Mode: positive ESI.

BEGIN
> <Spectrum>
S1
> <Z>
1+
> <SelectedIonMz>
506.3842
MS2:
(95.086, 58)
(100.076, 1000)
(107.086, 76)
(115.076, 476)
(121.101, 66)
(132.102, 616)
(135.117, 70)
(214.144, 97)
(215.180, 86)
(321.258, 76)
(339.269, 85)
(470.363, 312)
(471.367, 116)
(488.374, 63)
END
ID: Level 3: related to the [M+H]+ ion of a known compound, CC(CCC(=O)NCCCCC(=O)O)C1CCC2C3C(O)CC4CC(O)CCC4(C)C3CCC12C, with +CH2 (+14.0157 Da). (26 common, 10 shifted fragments) Likely C30H51NO5, observed as [M+H]+. Likely change: one more CH2 (methylated form or homolog). Treat the relationship as a lead only. Elutes at 4.8 min.
Annotated peaks: 95.086 = C7H11+; 100.076 = C5H10NO+; 107.086 = C8H11+; 115.076 = C6H11O2+; 132.102 = C6H14NO2+; 135.117 = C10H15+; 214.144 = C11H20NO3+; 215.180 = C16H23+

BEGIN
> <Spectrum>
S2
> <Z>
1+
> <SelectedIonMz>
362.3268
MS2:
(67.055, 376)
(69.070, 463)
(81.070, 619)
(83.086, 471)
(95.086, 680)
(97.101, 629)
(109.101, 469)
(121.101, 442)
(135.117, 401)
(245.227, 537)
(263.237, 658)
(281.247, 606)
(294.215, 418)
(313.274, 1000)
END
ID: C20H44NO4+; most likely C20H40O4 as [M+NH4]+. No structure assigned. Class: Fatty Acyls. (p = 0.98). Elutes at 5.0 min.
Annotated peaks: 67.055 = C5H7+; 69.070 = C5H9+; 81.070 = C6H9+; 83.086 = C6H11+; 95.086 = C7H11+; 97.101 = C7H13+; 109.101 = C8H13+; 135.117 = C10H15+; 245.227 = C18H29+; 263.237 = C18H31O+; 281.247 = C18H33O2+; 313.274 = C19H37O3+
Possible structures for C20H40O4 [M+NH4]+ (probability): 9,10-dimethoxyoctadecanoic acid, CCCCCCCCC(OC)C(CCCCCCCC(=O)O)OC 0.08; 10,12-dimethoxyoctadecanoic acid, CCCCCCC(CC(CCCCCCCCC(=O)O)OC)OC 0.05; something else 0.87

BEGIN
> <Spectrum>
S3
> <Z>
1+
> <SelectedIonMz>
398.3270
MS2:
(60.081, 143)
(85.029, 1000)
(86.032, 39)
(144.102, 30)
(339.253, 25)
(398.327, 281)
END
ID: The ion is C23H44NO4+. Class: Fatty Acyls. (p = 1.00). Elutes at 5.0 min.
Annotated peaks: 60.081 = C3H10N+; 85.029 = C4H5O2+; 398.327 = C23H44NO4+ precursor

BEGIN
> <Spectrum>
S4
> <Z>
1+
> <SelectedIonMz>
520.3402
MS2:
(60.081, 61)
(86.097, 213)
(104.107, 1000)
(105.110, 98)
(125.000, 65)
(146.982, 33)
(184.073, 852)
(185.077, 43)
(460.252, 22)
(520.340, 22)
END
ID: C26H51NO7P+; most likely C26H50NO7P as [M+H]+. No structure assigned. Class: Glycerophospholipids. (p = 0.97). Elutes at 5.0 min.
Annotated peaks: 60.081 = C3H10N+; 86.097 = C5H12N+; 104.107 = C5H14NO+; 125.000 = C2H6O4P+; 184.073 = C5H15NO4P+; 520.340 = C26H51NO7P+ precursor

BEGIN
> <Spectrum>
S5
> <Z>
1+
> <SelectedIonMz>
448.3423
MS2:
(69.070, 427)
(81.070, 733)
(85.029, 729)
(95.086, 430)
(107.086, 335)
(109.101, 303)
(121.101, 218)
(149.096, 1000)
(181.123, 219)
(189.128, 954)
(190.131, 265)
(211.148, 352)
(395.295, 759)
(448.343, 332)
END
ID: The ion is C27H46NO4+. Class: Fatty Acyls. (p = 1.00). Elutes at 5.1 min.
Annotated peaks: 69.070 = C5H9+; 81.070 = C6H9+; 85.029 = C4H5O2+; 95.086 = C7H11+; 107.086 = C8H11+; 109.101 = C8H13+; 149.096 = C10H13O+; 181.123 = C11H17O2+; 189.128 = C13H17O+; 211.148 = C16H19+; 395.295 = C27H39O2+; 448.343 = C27H46NO4+ precursor

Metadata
Organism or sample type: Mus musculus
MS platform: Q Exactive
Method: C18 positive mode DDA Q Exactive
Material: feces
Data set: Maternal Infant Mouse Antibiotics
Accession: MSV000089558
